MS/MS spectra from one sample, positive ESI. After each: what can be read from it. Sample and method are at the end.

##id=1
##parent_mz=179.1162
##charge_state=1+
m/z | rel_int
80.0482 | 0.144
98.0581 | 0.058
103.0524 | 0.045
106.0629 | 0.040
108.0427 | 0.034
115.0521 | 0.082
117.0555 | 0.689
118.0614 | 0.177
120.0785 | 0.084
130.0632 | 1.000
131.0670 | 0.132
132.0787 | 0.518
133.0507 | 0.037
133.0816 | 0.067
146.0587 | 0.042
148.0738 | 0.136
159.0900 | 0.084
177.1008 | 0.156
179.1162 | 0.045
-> The ion is C10H15N2O+. Likely class: Pyridines and derivatives. Elutes at 16 s.
Fragment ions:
- 80.0482 = C5H6N+ (C5H9NO lost)
- 98.0581 = C5H8NO+ (C5H7N lost)
- 103.0524 = C8H7+ (C2H8N2O lost)
- 106.0629 = C7H8N+ (C3H7NO lost)
- 115.0521 = C9H7+ (CH8N2O lost)
- 117.0555 = C8H7N+•
- 120.0785 = C8H10N+ (C2H5NO lost)
- 132.0787 = C9H10N+ (CH5NO lost)
- 148.0738 = C9H10NO+ (CH5N lost)
- 179.1162 = C10H15N2O+ precursor

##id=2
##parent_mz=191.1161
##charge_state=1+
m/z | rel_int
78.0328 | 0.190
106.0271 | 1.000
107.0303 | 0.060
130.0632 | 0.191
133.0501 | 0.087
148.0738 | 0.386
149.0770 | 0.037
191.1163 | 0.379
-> Likely formula C11H14N2O ([M+H]+, ion C11H15N2O+). Elutes at 20 s.
Fragment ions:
- 78.0328 = C5H4N+
- 106.0271 = C6H4NO+ (C5H11N lost)
- 148.0738 = C9H10NO+ (C2H5N lost)
- 191.1163 = C11H15N2O+ precursor
Possible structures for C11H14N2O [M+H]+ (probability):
- (1-methylpyrrolidin-3-yl)-pyridin-3-ylmethanone, CN1CCC(C(=O)c2cccnc2)C1, p=0.33
- other, p=0.67

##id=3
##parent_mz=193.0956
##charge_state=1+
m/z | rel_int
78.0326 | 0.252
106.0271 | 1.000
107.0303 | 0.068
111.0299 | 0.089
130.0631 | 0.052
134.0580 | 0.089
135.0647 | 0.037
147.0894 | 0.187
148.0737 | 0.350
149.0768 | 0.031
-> Likely formula C10H12N2O2 ([M+H]+, ion C10H13N2O2+). Elutes at 36 s.
Fragment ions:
- 78.0326 = C5H4N+
- 106.0271 = C6H4NO+ (C4H9NO lost)
- 134.0580 = C8H8NO+ (C2H5NO lost)
- 147.0894 = C9H11N2+ (CH2O2 lost)
- 148.0737 = C9H10NO+ (CH3NO lost)
Possible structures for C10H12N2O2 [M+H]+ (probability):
- 3-(4-Formylaminobutyryl)pyridine, O=CNCCCC(=O)c1cccnc1, p=0.48
- other, p=0.52

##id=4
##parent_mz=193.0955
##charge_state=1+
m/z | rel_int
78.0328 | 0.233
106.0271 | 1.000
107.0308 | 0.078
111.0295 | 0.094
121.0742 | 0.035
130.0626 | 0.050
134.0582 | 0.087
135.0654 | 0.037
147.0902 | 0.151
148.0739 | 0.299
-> Likely formula C10H12N2O2 ([M+H]+, ion C10H13N2O2+). Elutes at 38 s.
Fragment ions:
- 78.0328 = C5H4N+
- 106.0271 = C6H4NO+ (C4H9NO lost)
- 134.0582 = C8H8NO+ (C2H5NO lost)
- 147.0902 = C9H11N2+ (CH2O2 lost)
- 148.0739 = C9H10NO+ (CH3NO lost)
Possible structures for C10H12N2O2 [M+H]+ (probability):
- 3-(4-Formylaminobutyryl)pyridine, O=CNCCCC(=O)c1cccnc1, p=0.48
- other, p=0.52

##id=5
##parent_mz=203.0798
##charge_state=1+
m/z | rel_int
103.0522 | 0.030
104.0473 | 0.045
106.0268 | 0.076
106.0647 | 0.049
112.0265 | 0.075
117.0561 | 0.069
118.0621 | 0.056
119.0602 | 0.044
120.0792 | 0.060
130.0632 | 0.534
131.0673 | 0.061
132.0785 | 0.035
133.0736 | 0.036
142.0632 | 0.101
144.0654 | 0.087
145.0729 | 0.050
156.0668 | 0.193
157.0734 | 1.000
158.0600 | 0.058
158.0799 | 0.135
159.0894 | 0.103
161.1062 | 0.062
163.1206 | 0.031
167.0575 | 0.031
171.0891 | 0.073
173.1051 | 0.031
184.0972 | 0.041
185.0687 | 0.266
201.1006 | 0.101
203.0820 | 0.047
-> Likely formula C11H10N2O2 ([M+H]+, ion C11H11N2O2+). Elutes at 38 s.
Fragment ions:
- 104.0473 = C7H6N+ (C4H5NO2 lost)
- 106.0268 = C6H4NO+ (C5H7NO lost)
- 106.0647 = C7H8N+ (C4H3NO2 lost)
- 120.0792 = C8H10N+ (C3HNO2 lost)
- 142.0632 = C10H8N+ (CH3NO2 lost)
- 156.0668 = C10H8N2+•
- 157.0734 = C10H9N2+ (CH2O2 lost)
- 159.0894 = C10H11N2+ (CO2 lost)
- 185.0687 = C11H9N2O+ (H2O lost)
Possible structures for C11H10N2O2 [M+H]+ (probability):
- Vasicinone, O=c1c2ccccc2nc2n1CCC2O, p=0.07
- 2-amino-3-(1H-indol-3-yl)prop-2-enoic acid, NC(=Cc1c[nH]c2ccccc12)C(=O)O, p=0.04
- other, p=0.89

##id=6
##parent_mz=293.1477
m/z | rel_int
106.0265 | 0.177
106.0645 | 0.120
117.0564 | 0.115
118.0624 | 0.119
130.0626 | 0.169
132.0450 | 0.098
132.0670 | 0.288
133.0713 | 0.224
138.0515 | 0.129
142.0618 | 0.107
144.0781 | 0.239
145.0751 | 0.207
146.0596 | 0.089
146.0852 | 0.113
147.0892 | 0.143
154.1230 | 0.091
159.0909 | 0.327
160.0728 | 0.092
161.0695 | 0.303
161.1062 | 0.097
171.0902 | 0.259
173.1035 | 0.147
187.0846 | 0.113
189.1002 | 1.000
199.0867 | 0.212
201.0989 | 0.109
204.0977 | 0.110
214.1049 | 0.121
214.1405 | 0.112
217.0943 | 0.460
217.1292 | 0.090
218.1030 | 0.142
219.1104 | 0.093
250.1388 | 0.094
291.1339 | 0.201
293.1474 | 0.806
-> Not annotated. Elutes at 48 s.

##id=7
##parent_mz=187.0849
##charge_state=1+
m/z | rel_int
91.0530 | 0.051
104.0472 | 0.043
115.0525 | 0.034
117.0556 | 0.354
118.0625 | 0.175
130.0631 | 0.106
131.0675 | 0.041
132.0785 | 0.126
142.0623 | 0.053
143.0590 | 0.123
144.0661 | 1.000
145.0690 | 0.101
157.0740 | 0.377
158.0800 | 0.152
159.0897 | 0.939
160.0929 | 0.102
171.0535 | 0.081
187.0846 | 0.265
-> Likely formula C11H10N2O ([M+H]+, ion C11H11N2O+). Elutes at 49 s.
Fragment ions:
- 91.0530 = C7H7+ (C4H4N2O lost)
- 117.0556 = C8H7N+•
- 132.0785 = C9H10N+ (C2HNO lost)
- 143.0590 = C9H7N2+ (C2H4O lost)
- 144.0661 = C9H8N2+•
- 157.0740 = C10H9N2+ (CH2O lost)
- 159.0897 = C10H11N2+ (CO lost)
- 171.0535 = C10H7N2O+ (CH4 lost)
- 187.0846 = C11H11N2O+ precursor
Possible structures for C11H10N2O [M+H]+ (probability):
- 1-methyl-5-pyridin-3-ylpyrrole-2-carbaldehyde, Cn1c(C=O)ccc1-c1cccnc1, p=0.27
- other, p=0.73

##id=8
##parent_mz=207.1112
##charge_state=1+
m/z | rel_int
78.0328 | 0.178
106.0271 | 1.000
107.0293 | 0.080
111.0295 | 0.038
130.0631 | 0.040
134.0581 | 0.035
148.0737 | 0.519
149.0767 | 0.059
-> Likely formula C11H14N2O2 ([M+H]+, ion C11H15N2O2+). Likely class: Organooxygen compounds. Elutes at 72 s.
Fragment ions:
- 78.0328 = C5H4N+
- 106.0271 = C6H4NO+
- 148.0737 = C9H10NO+ (C2H5NO lost)
Possible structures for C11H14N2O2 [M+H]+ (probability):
- N-methyl-N-(4-oxo-4-pyridin-3-ylbutyl)formamide, CN(C=O)CCCC(=O)c1cccnc1, p=0.44
- other, p=0.56

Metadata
Organism or sample type: Mus musculus
Acquired on: maXis
Study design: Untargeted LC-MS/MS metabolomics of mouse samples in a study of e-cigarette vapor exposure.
Run details: extract: methanol; method: C18 reversed-phase UHPLC, positive mode, maXis Impact
Project: SEED - - E-cig
